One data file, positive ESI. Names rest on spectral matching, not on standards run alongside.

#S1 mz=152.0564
<p m="93.009" h="6"/>
<p m="107.037" h="7"/>
<p m="109.051" h="8"/> C4H5N4+ (HNCO lost)
<p m="110.034" h="36"/> C4H4N3O+ (CH2N2 lost)
<p m="128.046" h="7"/>
<p m="133.051" h="5"/>
<p m="134.048" h="9"/>
<p m="135.030" h="100"/> C5H3N4O+ (NH3 lost)
<p m="150.075" h="11"/>
<p m="152.057" h="34"/> precursor
Result: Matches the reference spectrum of guanine. Formula C5H5N5O, ion [M+H]+, structure Nc1nc(=O)c2[nH]cnc2[nH]1. Retention 0.3 min.

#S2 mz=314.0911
<p m="97.028" h="12"/> C5H5O2+
<p m="98.031" h="1"/>
<p m="119.034" h="2"/>
<p m="136.061" h="100"/> C5H6N5+ protonated adenine
<p m="137.064" h="3"/>
<p m="148.062" h="2"/> C6H6N5+ (C5H10O4S lost)
<p m="152.070" h="1"/> C8H10NO2+ (C3H6N4O2S lost)
<p m="153.020" h="4"/>
<p m="164.057" h="16"/> C6H6N5O+ (C5H10O3S lost)
<p m="178.073" h="5"/>
Result: [M+H]+ of 5'-Deoxy-5'-(methylsulfinyl)adenosine (C11H15N5O4S); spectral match. c12ncnc(N)c1ncn2C1OC(CS(C)=O)C(O)C1O. (Nucleosides, nucleotides, and analogues / 5'-deoxyribonucleosides). Retention 0.3 min.

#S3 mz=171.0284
<p m="79.017" h="17"/> C5H3O+ (C2H4O4 lost)
<p m="81.034" h="54"/> C5H5O+ (C2H2O4 lost)
<p m="97.029" h="12"/>
<p m="107.012" h="100"/>
<p m="109.028" h="49"/> C6H5O2+ (CH2O3 lost)
<p m="125.022" h="17"/> C6H5O3+ (CH2O2 lost)
<p m="135.007" h="5"/>
<p m="143.031" h="6"/>
<p m="153.018" h="53"/> C7H5O4+ (H2O lost)
<p m="154.025" h="6"/>
Result: C7H6O5, [M+H]+: Gallic acid or an isomer (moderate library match). O=C(O)c1cc(O)c(O)c(O)c1. Retention 0.4 min.

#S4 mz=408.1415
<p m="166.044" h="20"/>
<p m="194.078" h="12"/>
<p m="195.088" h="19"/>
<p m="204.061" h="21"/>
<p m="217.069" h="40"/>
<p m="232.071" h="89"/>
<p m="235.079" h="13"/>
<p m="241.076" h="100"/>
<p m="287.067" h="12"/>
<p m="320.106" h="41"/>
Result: Unknown. Retention 2.0 min.

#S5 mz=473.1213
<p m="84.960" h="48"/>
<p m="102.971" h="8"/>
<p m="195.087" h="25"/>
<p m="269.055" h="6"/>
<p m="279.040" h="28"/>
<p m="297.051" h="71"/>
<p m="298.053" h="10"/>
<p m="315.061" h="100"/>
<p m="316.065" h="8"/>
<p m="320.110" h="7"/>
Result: No annotation. Retention 2.1 min.

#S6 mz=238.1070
<p m="91.053" h="6"/> C7H7+ (C5H9NO4 lost)
<p m="119.048" h="25"/> C8H7O+ (C4H9NO3 lost)
<p m="133.028" h="10"/> C8H5O2+ (C4H11NO2 lost)
<p m="139.039" h="26"/> C7H7O3+ (C5H9NO lost)
<p m="147.044" h="100"/> C9H7O2+ (C3H9NO2 lost)
<p m="148.048" h="9"/>
<p m="165.053" h="20"/>
<p m="175.038" h="65"/> C10H7O3+ (C2H9NO lost)
<p m="193.050" h="6"/>
<p m="238.107" h="13"/> precursor
Result: Composition C12H16NO4+; not identified further. Confidence 0.99. Retention 2.8 min.

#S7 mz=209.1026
<p m="83.061" h="9"/> C4H7N2+ (C5H6N2O2 lost)
<p m="111.054" h="2"/>
<p m="124.086" h="38"/> C6H10N3+ (C3H3NO2 lost)
<p m="125.091" h="2"/>
<p m="137.059" h="17"/>
<p m="152.081" h="100"/> C7H10N3O+ (C2H3NO lost)
<p m="153.085" h="4"/>
<p m="209.102" h="30"/> precursor
Result: Composition C9H13N4O2+; not identified further. Confidence 1.00. Retention 3.1 min.

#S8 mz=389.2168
<p m="125.095" h="52"/> C8H13O+
<p m="149.095" h="100"/> C10H13O+
<p m="149.132" h="11"/> C11H17+
<p m="150.100" h="11"/>
<p m="151.111" h="29"/> C10H15O+
<p m="153.091" h="46"/> C9H13O2+
<p m="154.096" h="17"/>
<p m="163.147" h="16"/> C12H19+
<p m="191.144" h="34"/>
<p m="209.153" h="91"/> C13H21O2+ (C6H12O6 lost)
Result: C19H33O8+; most likely C19H32O8 as [M+H]+. No structure assigned. Likely class: Fatty Acyls. Confidence 0.99. Retention 3.2 min.

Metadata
Organism or sample type: Camellia sinensis
Acquired on: maXis
Preparation in this study: Tea brewed in hot water or dry leaves extracted in ethanol-water (FoodOmics protocol); C18 reversed-phase UHPLC, Bruker maXis Impact HD, ESI positive mode, MS and MS/MS.
Method: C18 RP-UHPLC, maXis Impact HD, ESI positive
Brand: Allegro
Treatment: no brewing (dry leaves)
Strain: Oolong tea
Material: dry tea leaves
Extract: ethanol-water (19:1)
Dataset: Sytem wide MS class 2018 Food group 5 tea
